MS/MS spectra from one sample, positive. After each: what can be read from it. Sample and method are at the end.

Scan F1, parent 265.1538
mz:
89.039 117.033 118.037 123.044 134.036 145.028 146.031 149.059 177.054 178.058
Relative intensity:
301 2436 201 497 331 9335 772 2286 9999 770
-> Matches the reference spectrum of Feruloylputrescine. Formula C14H20N2O3, ion [M+H]+, structure COc1cc(C=CC(=O)NCCCCN)ccc1O. Class: Phenylpropanoids and polyketides / Cinnamic acids and derivatives. Eluted at 111 s.
Annotated peaks: 89.039 C7H5+ | 117.033 C8H5O+ | 145.028 C9H5O2+ | 149.059 C9H9O2+ (piece *C=Cc1ccc(O)c(OC)c1) | 177.054 C10H9O3+ feruloyl acylium

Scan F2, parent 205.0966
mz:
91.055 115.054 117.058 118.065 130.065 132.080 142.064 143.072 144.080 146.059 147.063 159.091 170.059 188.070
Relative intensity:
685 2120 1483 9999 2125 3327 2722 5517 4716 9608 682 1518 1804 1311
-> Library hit: Tryptophan; C11H12N2O2; [M+H]+; NC(Cc1c[nH]c2ccccc12)C(=O)O. Belongs to Organoheterocyclic compounds / Indoles and derivatives. Eluted at 51 s.
Annotated peaks: 91.055 C7H7+ | 115.054 C9H7+ loss of C2H6N2O2 | 118.065 C8H8N+ (piece *c1c[nH]c2ccccc12) | 130.065 C9H8N+ indolylmethyl (quinolinium) | 132.080 C9H10N+ (piece *Cc1c[nH]c2ccccc12) | 142.064 C10H8N+ loss of CH5NO2 | 144.080 C10H10N+ loss of CH3NO2 | 146.059 C9H8NO+ loss of C2H5NO | 159.091 C10H11N2+ tryptophan immonium | 170.059 C11H8NO+ loss of H2O + NH3 | 188.070 C11H10NO2+ loss of NH3

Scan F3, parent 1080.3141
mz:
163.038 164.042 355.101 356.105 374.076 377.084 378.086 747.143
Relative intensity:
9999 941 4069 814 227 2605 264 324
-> Unassigned. Eluted at 132 s.

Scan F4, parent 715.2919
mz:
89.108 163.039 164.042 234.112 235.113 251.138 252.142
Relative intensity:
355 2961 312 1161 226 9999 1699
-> Unassigned. Eluted at 45 s.

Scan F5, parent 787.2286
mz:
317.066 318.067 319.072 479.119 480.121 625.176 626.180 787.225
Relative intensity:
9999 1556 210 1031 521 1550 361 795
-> Composition C34H43O21+; not identified further. Likely class: Flavonoids. Eluted at 101 s.
Annotated peaks: 317.066 C16H13O7+ | 625.176 C28H33O16+ | 787.225 C34H43O21+ (precursor)
Structure candidates, most likely first: COc1cc(-c2oc3cc(OC4OC(COC5OC(C)C(O)C(O)C5O)C(O)C(O)C4O)cc(O)c3c(=O)c2OC2OC(CO)C(O)C(O)C2O)ccc1O as [M+H]+, p=0.12 | COc1cc(-c2oc3cc(OC4OC(CO)C(O)C(O)C4O)cc(O)c3c(=O)c2OC2OC(COC3OC(C)C(O)C(O)C3O)C(O)C(O)C2O)ccc1O as [M+H]+, p=0.08 | COc1ccc(-c2oc3cc(OC4OC(CO)C(O)C(O)C4O)cc(O)c3c(=O)c2OC2OC(COC3OC(C)C(O)C(O)C3O)C(O)C(O)C2O)cc1O as [M+H]+, p=0.07 | COc1cc(-c2[o+]c3cc(O)cc(OC4OC(CO)C(O)C(O)C4O)c3cc2OC2OC(COC3OC(C)C(O)C(O)C3O)C(O)C(O)C2O)cc(O)c1O as [M]+, p=0.07 | other, p=0.66

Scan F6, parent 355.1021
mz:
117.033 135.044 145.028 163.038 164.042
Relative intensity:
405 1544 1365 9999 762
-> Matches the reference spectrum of Chlorogenic Acid. Formula C16H18O9, ion [M+H]+, structure O=C(C=Cc1ccc(O)c(O)c1)OC1CC(O)(C(=O)O)CC(O)C1O. The spectrum does not separate it from Cryptochlorogenic acid (O=C(C=Cc1ccc(O)c(O)c1)OC1C(O)CC(O)(C(=O)O)CC1O). (Organic oxygen compounds > Organooxygen compounds). Eluted at 119 s.
Annotated peaks: 117.033 C8H5O+ | 135.044 C8H7O2+ | 145.028 C9H5O2+ | 163.038 C9H7O3+

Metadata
Species: Solanum tuberosum
Mass spectrometer: maXis
Preparation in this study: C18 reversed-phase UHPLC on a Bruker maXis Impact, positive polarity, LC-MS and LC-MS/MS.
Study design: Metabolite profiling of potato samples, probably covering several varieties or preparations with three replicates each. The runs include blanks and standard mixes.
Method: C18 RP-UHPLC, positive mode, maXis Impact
Dataset: Food potato 2018
Keywords: Food, potato
